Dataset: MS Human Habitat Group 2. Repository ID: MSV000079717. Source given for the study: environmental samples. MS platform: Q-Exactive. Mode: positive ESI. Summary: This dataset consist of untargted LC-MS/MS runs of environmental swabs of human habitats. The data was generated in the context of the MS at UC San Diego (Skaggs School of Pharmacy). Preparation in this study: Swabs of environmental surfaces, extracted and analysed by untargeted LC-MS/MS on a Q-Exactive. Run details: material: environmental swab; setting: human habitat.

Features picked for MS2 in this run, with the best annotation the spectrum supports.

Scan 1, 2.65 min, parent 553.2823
85.0290 1
137.0597 13 C8H9O2+
140.0467 1
151.0388 2 C8H7O3+
155.0701 1
163.0751 1
167.0702 2 C9H11O3+
168.0777 1
181.0494 31 C9H9O4+
181.0827 1
189.0907 1
199.0600 2 C9H11O5+
219.1012 4 C13H15O3+
233.0814 1
325.0911 1
343.1017 1
507.2780 2 C22H44NaO11+
553.2824 100 C23H46NaO13+ (precursor)
What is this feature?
C23H46NaO13+; most likely C23H46O13 as [M+Na]+. No structure assigned. Class: Carboxylic acids and derivatives. Another ion of the same compound would help confirm this. Confidence 0.91.

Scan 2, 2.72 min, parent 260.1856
93.0703 3
95.0860 4
97.0653 4
99.0444 10 C5H7O2+
99.0809 5 C6H11O+
107.0859 4
125.0962 3
127.0755 6 C7H11O2+
137.0961 24 C9H13O+
147.1169 4
149.0961 9 C10H13O+
165.1274 6 C11H17O+
183.1378 3
189.1273 9 C13H17O+
207.1379 100 C13H19O2+
208.1413 18
225.1484 69 C13H21O3+
226.1517 12
What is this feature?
C13H26NO4+; most likely C13H22O4 as [M+NH4]+. No structure assigned. Confidence 0.99.

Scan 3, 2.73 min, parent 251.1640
81.0704 25 C6H9+
85.0653 49 C5H9O+
93.0703 76 C7H9+
95.0859 26 C7H11+
99.0444 47 C5H7O2+
105.0703 32 C8H9+
107.0858 32 C8H11+
109.0651 43 C7H9O+
111.0807 61 C7H11O+
123.0806 64
125.0962 71 C8H13O+
133.1012 70 C10H13+
135.0804 36 C9H11O+
151.1117 54 C10H15O+
169.1222 95 C10H17O2+
175.1116 49 C12H15O+
233.1533 53 C15H21O2+
251.1638 100 C15H23O3+ (precursor)
What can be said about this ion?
Composition C15H23O3+; not identified further. Confidence 1.00.

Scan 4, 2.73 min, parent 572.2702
167.0702 100 C9H11O3+
168.0735 12
181.0496 3
193.0858 8 C11H13O3+
211.0963 17 C11H15O4+
212.1000 2
What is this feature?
C27H42NO12+; most likely C27H38O12 as [M+NH4]+. No structure assigned. Class: Lignan glycosides. Confidence 0.99.

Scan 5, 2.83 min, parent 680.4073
87.0446 14 C4H7O2+
89.0602 100 C4H9O2+
90.0634 4
117.0548 6 C5H9O3+
117.0912 4
131.0703 5 C6H11O3+
133.0860 63 C6H13O3+
134.0893 5
161.0808 3
175.0966 3
177.1120 19 C8H17O4+
205.1070 15 C9H17O5+
221.1382 2
249.1327 3
447.3459 2
663.3814 2
680.4061 3 C29H62NO16+ (precursor)
Best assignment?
C29H62NO16+; most likely C29H58O16 as [M+NH4]+. No structure assigned. Confidence 0.84.
Candidates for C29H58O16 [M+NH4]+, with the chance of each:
  O=C(O)CCOCCOCCOCCOCCOCCOCCOCCOCCOCCOCCOCCOCCOCCO, p=0.21
  COC(=O)COCCOCCOCCOCCOCCOCCOCCOCCOCCOCCOCCOCCOCCO, p=0.11
  O=COCCOCCOCCOCCOCCOCCOCCOCCOCCOCCOCCOCCOCCOCCO (in silico), p=0.04
  other, p=0.64

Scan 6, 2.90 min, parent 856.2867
81.0341 3
109.0288 2
151.0389 36 C8H7O3+
152.0423 4
153.0546 3
155.0701 3
169.0493 6 C8H9O4+
181.0494 100 C9H9O4+
182.0528 10
185.0807 8 C9H13O4+
199.0599 7 C9H11O5+
275.0912 3
295.0811 4
313.0914 4
325.0916 5 C15H17O8+
343.1019 5 C15H19O9+
Which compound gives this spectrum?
C38H50NO21+; most likely C38H46O21 as [M+NH4]+. No structure assigned. Class: Tannins. Confidence 0.98.
Candidates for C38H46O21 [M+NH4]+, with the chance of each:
  COc1cc(C(=O)OCC2OC(Oc3cc(OC)c(OC)c(OC)c3)C(O)C(O)C2O)ccc1OC1OC(COC(=O)c2cc(OC)c(O)c(OC)c2)C(O)C(O)C1O (in silico), p=0.11
  other, p=0.89

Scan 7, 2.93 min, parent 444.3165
81.0705 6 C6H9+
83.0861 11 C6H11+
86.0970 5
87.0446 7 C4H7O2+
89.0602 100 C4H9O2+
90.0635 5
95.0495 5 C6H7O+
99.0445 9 C5H7O2+
109.0664 5
123.1171 8 C9H15+
133.0860 48 C6H13O3+
177.1121 37 C8H17O4+
216.1228 14 C10H18NO4+
230.1386 21 C11H20NO4+
235.1538 6 C11H23O5+
327.2006 13 C14H31O8+
409.2796 6 C20H41O8+
427.2904 5 C20H43O9+
Which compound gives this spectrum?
Composition C20H46NO9+; not identified further. Class: Organooxygen compounds. Confidence 0.99.

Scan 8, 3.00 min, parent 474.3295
87.0446 8 C4H7O2+
87.0809 19 C5H11O+
89.0602 100 C4H9O2+
90.0634 5
95.0496 4
99.0444 6 C5H7O2+
102.0917 9
109.0650 5 C7H9O+
117.0911 6 C6H13O2+
125.0962 6 C8H13O+
131.1067 32 C7H15O2+
132.1099 3
133.0860 51 C6H13O3+
134.0891 4
175.1329 13 C9H19O3+
177.1121 16 C8H17O4+
457.3007 11 C21H45O10+
458.3044 4
Best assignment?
Composition C21H48NO10+; not identified further. Class: Organooxygen compounds. Confidence 1.00.
